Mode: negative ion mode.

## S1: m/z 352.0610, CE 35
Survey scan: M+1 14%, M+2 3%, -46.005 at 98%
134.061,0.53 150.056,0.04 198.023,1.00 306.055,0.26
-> The ion is C14H14N3O6S-. Class: Benzene and substituted derivatives. (p = 0.99). RT = 401 s

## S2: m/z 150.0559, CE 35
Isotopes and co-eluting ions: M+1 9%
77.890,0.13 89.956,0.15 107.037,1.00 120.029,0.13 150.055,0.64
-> The ion is C8H8NO2-. May be an in-source fragment. (p = 1.00). RT = 405 s

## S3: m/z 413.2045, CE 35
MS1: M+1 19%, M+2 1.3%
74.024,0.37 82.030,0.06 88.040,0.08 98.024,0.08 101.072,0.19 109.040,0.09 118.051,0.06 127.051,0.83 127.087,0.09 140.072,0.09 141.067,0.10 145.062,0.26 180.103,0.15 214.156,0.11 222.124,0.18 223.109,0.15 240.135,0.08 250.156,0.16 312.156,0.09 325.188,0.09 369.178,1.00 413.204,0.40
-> Ion C18H29N4O7-, likely [M-H]- of C18H30N4O7; structure open. Class: Polypeptides. (p = 0.93). RT = 410 s

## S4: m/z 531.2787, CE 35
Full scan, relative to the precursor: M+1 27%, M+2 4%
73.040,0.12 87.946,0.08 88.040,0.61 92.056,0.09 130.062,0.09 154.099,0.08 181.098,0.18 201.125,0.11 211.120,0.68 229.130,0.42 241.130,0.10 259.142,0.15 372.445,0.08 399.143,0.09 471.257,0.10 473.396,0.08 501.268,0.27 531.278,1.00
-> The ion is C22H39N6O9-. (p = 0.99). RT = 411 s

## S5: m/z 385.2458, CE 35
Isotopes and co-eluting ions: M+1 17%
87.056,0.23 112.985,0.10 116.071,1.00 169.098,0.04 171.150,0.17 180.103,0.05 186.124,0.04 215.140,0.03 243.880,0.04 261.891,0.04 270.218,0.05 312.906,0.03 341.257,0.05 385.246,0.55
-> Ion C18H33N4O5-, likely [M-H]- of C18H34N4O5; structure open. Class: Polypeptides. (p = 0.98). RT = 413 s.
Candidates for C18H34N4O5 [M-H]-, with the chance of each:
- 0.22 CC(N)C(=O)NC(C(=O)NC(C(=O)NC(C(=O)O)C(C)C)C(C)C)C(C)C (in silico)
- 0.78 other

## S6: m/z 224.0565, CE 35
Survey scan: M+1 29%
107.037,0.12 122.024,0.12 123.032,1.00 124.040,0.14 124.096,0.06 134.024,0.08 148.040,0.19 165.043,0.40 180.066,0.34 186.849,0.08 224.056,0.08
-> Unassigned. RT = 426 s

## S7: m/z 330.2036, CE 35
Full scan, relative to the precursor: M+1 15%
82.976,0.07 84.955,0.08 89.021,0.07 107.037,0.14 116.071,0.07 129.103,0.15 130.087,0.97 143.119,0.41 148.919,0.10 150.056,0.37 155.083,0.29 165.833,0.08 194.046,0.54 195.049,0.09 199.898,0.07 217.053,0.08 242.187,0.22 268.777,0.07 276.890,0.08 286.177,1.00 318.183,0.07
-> Ion C15H28N3O5-, likely [M-H]- of C15H29N3O5; structure open. Class: Polypeptides. (p = 0.97). RT = 427 s.
Candidates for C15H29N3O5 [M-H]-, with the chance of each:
- 0.12 Val-Thr-Ile, CCC(C)C(NC(=O)C(NC(=O)C(N)C(C)C)C(C)O)C(=O)O
- 0.07 Val-Thr-Leu, CC(C)CC(NC(=O)C(NC(=O)C(N)C(C)C)C(C)O)C(=O)O
- 0.81 other

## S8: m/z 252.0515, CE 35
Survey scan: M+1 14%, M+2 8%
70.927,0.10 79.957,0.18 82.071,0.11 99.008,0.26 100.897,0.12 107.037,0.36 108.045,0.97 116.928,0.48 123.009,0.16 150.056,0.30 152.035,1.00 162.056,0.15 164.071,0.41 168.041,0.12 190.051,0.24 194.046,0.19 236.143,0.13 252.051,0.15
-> Ion C11H10NO6-, likely [M-H]- of C11H11NO6; structure open. Class: Benzene and substituted derivatives. (p = 0.98). RT = 427 s.
Candidates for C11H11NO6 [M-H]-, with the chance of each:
- 0.48 5-(3-carboxypropanoylamino)-2-hydroxybenzoic acid, O=C(O)CCC(=O)Nc1ccc(O)c(C(=O)O)c1
- 0.03 4-(3-carboxypropanoylamino)-2-hydroxybenzoic acid, O=C(O)CCC(=O)Nc1ccc(C(=O)O)c(O)c1
- 0.49 other

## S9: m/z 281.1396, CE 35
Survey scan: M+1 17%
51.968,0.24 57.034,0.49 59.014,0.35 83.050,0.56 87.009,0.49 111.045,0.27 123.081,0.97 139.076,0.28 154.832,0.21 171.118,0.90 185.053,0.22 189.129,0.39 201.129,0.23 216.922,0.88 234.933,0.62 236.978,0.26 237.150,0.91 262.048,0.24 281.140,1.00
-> Ion C15H21O5-, likely [M-H]- of C15H22O5; structure open. Class: Prenol lipids. (p = 0.91). RT = 434 s.
Candidates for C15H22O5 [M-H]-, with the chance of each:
- 0.43 CC(C=CC1(O)C2(C)COC1(C)CC(O)C2)=CC(=O)O
- 0.09 CC(C=CC1CC2(CO2)CC(CC(=O)O)O1)=CCCO
- 0.48 other

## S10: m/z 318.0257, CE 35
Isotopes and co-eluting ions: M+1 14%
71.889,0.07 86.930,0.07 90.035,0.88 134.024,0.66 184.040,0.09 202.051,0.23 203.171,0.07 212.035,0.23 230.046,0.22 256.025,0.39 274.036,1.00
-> Ion C14H8NO8-, likely [M-H]- of C14H9NO8; structure open. (p = 0.98). RT = 434 s

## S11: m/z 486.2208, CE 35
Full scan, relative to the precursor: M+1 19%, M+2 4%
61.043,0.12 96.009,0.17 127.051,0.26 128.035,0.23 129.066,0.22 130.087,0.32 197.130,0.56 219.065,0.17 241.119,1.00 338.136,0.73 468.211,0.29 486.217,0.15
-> Ion C20H32N5O9-, likely [M-H]- of C20H33N5O9; structure open. (p = 0.98). RT = 441 s

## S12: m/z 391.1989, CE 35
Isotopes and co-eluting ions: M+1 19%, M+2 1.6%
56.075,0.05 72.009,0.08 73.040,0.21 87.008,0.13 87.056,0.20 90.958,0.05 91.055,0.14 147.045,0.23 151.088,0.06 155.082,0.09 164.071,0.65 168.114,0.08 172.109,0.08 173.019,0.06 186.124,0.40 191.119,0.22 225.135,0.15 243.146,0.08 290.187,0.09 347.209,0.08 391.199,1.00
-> Ion C19H27N4O5-, likely [M-H]- of C19H28N4O5; structure open. (p = 0.99). RT = 446 s.
Candidates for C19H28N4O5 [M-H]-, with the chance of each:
- 0.17 CC(NC(=O)C(NC(=O)CN)C(C)C)C(=O)NC(Cc1ccccc1)C(=O)O (in silico)
- 0.83 other

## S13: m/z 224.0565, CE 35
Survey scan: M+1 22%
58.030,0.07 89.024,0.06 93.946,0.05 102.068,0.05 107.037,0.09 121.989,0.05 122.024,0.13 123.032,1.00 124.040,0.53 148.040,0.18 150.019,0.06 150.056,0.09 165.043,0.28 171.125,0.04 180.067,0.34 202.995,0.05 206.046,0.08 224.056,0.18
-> Ion C10H10NO5-, likely [M-H]- of C10H11NO5; structure open. Class: Benzene and substituted derivatives. (p = 0.95). RT = 448 s.
Candidates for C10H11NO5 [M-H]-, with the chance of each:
- 0.14 3-acetamido-4-hydroxy-5-methoxybenzoic acid, COc1cc(C(=O)O)cc(NC(C)=O)c1O
- 0.07 COc1c(O)cc(C(=O)O)cc1NC(C)=O (in silico)
- 0.03 COc1cc(O)c(C(=O)O)cc1NC(C)=O (in silico)
- 0.76 other

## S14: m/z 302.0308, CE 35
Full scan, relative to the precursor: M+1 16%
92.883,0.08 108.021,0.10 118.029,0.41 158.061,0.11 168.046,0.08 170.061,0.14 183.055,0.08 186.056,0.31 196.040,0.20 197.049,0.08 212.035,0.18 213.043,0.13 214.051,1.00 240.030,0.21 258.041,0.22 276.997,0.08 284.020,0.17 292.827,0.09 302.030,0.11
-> Ion C14H8NO7-, likely [M-H]- of C14H9NO7; structure open. (p = 0.98). RT = 449 s

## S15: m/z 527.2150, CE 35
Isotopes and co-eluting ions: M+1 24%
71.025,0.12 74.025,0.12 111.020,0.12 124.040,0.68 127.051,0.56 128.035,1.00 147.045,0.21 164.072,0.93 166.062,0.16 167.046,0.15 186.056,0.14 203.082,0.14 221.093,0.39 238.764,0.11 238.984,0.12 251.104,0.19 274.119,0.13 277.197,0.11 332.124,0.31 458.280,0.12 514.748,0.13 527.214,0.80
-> Ion C26H31N4O8-, likely [M-H]- of C26H32N4O8; structure open. Class: Polypeptides. (p = 0.96). RT = 452 s.
Candidates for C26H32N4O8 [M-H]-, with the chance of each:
- 0.18 NC(Cc1ccccc1)C(=O)NC(CCC(=O)O)C(=O)NC(CO)C(=O)NC(Cc1ccccc1)C(=O)O (in silico)
- 0.82 other

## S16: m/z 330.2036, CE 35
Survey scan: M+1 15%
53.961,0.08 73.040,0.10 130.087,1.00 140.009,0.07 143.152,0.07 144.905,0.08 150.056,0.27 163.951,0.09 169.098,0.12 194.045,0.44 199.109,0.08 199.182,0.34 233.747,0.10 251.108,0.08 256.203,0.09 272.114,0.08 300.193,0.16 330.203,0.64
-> Ion C15H28N3O5-, likely [M-H]- of C15H29N3O5; structure open. Class: Carboxylic acids and derivatives. (p = 0.97). RT = 455 s

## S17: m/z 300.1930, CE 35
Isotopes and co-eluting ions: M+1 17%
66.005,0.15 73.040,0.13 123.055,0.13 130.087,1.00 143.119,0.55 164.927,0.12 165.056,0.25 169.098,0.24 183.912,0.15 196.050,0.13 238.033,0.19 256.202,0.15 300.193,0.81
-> The ion is C14H26N3O4-. (p = 0.97). RT = 455 s

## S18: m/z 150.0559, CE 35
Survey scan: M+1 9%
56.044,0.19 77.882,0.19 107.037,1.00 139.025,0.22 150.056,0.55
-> The ion is C8H8NO2-. May be an in-source fragment. (p = 0.92). RT = 457 s

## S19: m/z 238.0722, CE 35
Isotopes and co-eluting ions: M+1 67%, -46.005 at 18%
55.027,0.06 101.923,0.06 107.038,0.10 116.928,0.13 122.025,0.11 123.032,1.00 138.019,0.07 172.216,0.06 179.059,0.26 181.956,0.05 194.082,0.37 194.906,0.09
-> Unassigned. RT = 457 s

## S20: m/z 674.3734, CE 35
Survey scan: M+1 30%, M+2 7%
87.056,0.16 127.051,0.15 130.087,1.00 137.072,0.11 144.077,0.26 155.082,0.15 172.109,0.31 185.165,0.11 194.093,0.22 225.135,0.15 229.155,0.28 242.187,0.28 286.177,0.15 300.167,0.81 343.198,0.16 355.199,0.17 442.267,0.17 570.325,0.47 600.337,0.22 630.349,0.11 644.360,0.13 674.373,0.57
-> The ion is C29H52N7O11-. Class: Polypeptides. (p = 0.96). RT = 460 s

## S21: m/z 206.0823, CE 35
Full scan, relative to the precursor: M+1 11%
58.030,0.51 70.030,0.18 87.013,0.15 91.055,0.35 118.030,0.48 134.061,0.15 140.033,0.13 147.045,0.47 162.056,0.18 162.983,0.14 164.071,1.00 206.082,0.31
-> Level 3: C11H13NO3 | [M-H]- | N-acetylphenylalanine or isomer | CC(=O)NC(Cc1ccccc1)C(=O)O. (Organic acids and derivatives > Carboxylic acids and derivatives). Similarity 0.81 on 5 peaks. RT = 463 s

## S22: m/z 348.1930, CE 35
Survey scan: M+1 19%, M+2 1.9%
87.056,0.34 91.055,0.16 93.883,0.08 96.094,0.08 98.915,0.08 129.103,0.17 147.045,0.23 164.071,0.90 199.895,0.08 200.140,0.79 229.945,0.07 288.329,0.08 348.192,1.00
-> The ion is C18H26N3O4-. (p = 1.00). RT = 464 s

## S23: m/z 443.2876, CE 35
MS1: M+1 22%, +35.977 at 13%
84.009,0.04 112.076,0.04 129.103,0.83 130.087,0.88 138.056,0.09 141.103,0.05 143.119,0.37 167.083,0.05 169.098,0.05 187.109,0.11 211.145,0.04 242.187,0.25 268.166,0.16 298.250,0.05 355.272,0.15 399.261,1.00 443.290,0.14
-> Ion C21H39N4O6-, likely [M-H]- of C21H40N4O6; structure open. (p = 0.99). RT = 474 s

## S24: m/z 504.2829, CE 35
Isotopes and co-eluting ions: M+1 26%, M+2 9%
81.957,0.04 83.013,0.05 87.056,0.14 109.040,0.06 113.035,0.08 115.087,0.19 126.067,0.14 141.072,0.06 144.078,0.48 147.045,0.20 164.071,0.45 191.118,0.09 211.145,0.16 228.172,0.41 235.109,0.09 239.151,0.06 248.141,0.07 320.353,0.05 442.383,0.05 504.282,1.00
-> Ion C25H38N5O6-, likely [M-H]- of C25H39N5O6; structure open. Class: Polypeptides. (p = 0.97). RT = 478 s

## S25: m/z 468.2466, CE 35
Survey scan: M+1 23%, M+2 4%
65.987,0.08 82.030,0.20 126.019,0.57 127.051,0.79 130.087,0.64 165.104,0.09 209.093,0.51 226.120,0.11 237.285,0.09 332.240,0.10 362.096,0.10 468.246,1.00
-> Ion C21H34N5O7-, likely [M-H]- of C21H35N5O7; structure open. Class: Polypeptides. (p = 0.96). RT = 487 s

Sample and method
Species: Homo sapiens
Instrument: Thermo Fusion Tribrid Orbitrap
Study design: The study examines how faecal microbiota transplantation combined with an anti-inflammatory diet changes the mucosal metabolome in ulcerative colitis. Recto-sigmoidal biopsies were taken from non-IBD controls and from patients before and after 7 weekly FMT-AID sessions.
Clinical group: ulcerative colitis
Treatment: before FMT-AID
Material: colon biopsy
This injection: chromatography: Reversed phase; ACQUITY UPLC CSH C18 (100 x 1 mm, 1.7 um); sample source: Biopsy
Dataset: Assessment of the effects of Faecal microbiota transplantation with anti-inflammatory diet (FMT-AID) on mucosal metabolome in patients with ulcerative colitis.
